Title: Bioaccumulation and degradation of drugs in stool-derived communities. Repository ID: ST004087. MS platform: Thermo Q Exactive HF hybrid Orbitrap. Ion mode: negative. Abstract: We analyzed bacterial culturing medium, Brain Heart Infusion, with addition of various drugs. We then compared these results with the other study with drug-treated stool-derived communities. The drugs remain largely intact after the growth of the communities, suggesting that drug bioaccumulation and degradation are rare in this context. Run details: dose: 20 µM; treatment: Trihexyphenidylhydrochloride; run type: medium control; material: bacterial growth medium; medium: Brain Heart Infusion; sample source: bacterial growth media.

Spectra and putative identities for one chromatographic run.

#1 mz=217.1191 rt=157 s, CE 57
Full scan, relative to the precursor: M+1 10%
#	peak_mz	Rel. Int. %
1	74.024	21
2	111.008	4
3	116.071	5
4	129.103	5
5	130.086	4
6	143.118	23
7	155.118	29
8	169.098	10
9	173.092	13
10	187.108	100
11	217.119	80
Ion C9H17N2O4-, likely [M-H]- of C9H18N2O4; structure open.
Peaks:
  74.024 = C2H4NO2-
  111.008 = C5H3O3-
  116.071 = C5H10NO2-
  129.103 = C6H13N2O- (C3H4O3 lost)
  130.086 = C6H12NO2- (C3H5NO2 lost)
  143.118 = C7H15N2O- (C2H2O3 lost)
  155.118 = C8H15N2O- (CH2O3 lost)
  169.098 = C8H13N2O2- (CH4O2 lost)
  173.092 = C7H13N2O3- (C2H4O lost)
  187.108 = C8H15N2O3- (CH2O lost)
  217.119 = C9H17N2O4- (precursor)
Structure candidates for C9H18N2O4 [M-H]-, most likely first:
  0.16 Leu-Ser, CC(C)CC(N)C(=O)NC(CO)C(=O)O
  0.11 isoleucylserine, CCC(C)C(N)C(=O)NC(CO)C(=O)O
  0.73 something else

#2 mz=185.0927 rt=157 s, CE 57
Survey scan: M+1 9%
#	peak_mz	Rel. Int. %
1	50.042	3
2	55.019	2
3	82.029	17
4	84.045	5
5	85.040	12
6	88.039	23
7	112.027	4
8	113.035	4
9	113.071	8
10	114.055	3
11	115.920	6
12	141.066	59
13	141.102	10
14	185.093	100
Ion C8H13N2O3-, likely [M-H]- of C8H14N2O3; structure open.
Peaks:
  55.019 = C3H3O-
  82.029 = C4H4NO-
  84.045 = C4H6NO-
  85.040 = C3H5N2O-
  88.039 = C3H6NO2- (C5H7NO lost)
  113.035 = C4H5N2O2- (C4H8O lost)
  113.071 = C5H9N2O- (C3H4O2 lost)
  114.055 = C5H8NO2- (C3H5NO lost)
  141.066 = C6H9N2O2- (C2H4O lost)
  141.102 = C7H13N2O- (CO2 lost)
  185.093 = C8H13N2O3- (precursor)
Structure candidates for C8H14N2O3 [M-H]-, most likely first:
  0.40 H-pro-ala-oh, CC(NC(=O)C1CCCN1)C(=O)O
  0.60 something else

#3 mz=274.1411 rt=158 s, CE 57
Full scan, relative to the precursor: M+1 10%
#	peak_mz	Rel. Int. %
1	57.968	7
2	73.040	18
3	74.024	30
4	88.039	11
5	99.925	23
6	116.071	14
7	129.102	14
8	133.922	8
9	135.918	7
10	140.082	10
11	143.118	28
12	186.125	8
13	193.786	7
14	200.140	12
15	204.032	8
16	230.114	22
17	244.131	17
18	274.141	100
Ion C11H20N3O5-, likely [M-H]- of C11H21N3O5; structure open. Class: Carboxylic acids and derivatives.
Peaks:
  73.040 = C2H5N2O-
  74.024 = C2H4NO2-
  88.039 = C3H6NO2-
  116.071 = C5H10NO2-
  129.102 = C6H13N2O-
  140.082 = C6H10N3O-
  143.118 = C7H15N2O-
  200.140 = C9H18N3O2- (C2H2O3 lost)
  230.114 = C9H16N3O4- (C2H4O lost)
  244.131 = C10H18N3O4- (CH2O lost)
  274.141 = C11H20N3O5- (precursor)

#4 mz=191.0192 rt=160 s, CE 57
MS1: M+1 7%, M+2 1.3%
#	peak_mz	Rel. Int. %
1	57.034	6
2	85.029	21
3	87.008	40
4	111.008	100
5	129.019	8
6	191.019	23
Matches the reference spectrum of Citric acid. Formula C6H8O7, ion [M-H]-, structure O=C(O)CC(O)(CC(=O)O)C(=O)O.
Peaks:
  57.034 = C3H5O-
  85.029 = C4H5O2-
  87.008 = C3H3O3-
  111.008 = C5H3O3- (CH4O4 lost)
  129.019 = C5H5O4- (CH2O3 lost)
  191.019 = C6H7O7- (precursor)

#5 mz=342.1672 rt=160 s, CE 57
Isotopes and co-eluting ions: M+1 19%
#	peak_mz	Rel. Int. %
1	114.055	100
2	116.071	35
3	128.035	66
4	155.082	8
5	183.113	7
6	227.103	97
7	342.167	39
Ion formula C15H24N3O6-; adduct and structure open.
Peaks:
  114.055 = C5H8NO2-
  116.071 = C5H10NO2-
  128.035 = C5H6NO3-
  155.082 = C7H11N2O2-
  183.113 = C9H15N2O2-
  227.103 = C10H15N2O4-
  342.167 = C15H24N3O6- (precursor)
